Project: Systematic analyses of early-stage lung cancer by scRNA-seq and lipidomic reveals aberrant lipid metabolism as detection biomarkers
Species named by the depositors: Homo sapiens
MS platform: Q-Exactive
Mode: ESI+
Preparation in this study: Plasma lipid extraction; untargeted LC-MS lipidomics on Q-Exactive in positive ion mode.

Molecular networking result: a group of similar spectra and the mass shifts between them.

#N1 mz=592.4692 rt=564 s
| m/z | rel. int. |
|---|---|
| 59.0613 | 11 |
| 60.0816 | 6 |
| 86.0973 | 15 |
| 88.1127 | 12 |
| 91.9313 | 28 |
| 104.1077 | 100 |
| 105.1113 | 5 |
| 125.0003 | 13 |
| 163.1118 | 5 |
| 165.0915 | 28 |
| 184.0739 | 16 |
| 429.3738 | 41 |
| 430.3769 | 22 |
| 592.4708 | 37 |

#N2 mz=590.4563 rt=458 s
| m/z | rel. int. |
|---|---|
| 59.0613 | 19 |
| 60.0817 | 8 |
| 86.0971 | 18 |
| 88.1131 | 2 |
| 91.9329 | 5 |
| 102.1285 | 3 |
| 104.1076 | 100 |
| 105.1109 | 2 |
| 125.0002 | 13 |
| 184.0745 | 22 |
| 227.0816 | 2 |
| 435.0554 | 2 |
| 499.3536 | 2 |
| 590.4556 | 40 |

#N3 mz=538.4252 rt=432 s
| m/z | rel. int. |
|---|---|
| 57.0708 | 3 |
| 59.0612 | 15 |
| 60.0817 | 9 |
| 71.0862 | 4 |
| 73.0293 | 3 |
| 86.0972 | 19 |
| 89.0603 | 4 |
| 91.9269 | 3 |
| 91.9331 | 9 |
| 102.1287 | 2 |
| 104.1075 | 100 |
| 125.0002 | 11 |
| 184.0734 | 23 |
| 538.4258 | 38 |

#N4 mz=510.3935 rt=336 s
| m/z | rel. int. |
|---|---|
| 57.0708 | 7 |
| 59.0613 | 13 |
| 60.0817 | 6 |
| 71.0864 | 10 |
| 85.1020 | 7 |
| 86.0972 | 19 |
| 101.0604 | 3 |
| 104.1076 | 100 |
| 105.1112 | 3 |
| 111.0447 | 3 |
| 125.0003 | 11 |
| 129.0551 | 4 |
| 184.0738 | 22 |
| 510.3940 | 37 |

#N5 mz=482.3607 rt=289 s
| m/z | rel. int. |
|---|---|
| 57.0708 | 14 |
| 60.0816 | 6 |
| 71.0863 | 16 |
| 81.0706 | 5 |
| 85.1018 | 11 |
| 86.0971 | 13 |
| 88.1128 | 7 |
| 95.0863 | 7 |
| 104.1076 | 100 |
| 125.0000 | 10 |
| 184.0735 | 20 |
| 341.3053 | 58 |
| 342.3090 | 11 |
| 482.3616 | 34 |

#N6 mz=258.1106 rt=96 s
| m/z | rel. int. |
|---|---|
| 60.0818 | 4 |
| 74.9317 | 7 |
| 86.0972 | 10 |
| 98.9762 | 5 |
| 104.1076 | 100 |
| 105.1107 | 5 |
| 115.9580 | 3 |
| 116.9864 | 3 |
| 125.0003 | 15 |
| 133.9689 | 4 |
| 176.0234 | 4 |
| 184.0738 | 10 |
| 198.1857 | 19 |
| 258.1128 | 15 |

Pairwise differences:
N3 vs N4: delta m/z 28.0317, +C2H4
N4 vs N5: delta m/z 28.0328, +C2H4
N2 vs N3: delta m/z 52.0311, +C4H4
N3 vs N6: delta m/z 280.3146, +C20H40
N1 vs N2: delta m/z 2.0129, +H2

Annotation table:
N4: C26H56NO6P, seen as [M+H]+: LPC O-18:0.
N3: The ion is C28H61NO6P+. Likely class: Glycerophospholipids.
N5: Tentative: LPC O-16:0 (C24H52NO6P, [M+H]+). (ether lysophosphatidylcholine)
N2: The ion is C32H65NO6P+. Likely class: Glycerophospholipids.
N6: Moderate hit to Glycero-3-phosphocholine, C[N+](C)(C)CCOP(=O)(O)OCC(O)CO; C8H21NO6P as [M]+. The formula is firmer than the structure.
N1: Fragment formulas: 429.3738 C29H49O2+, 165.0915 C10H13O2+, 104.1077 C5H14NO+, 86.0973 C5H12N+. [M+H]+ of LPC O-24:1, C32H66NO6P. Estimated probability 0.92.
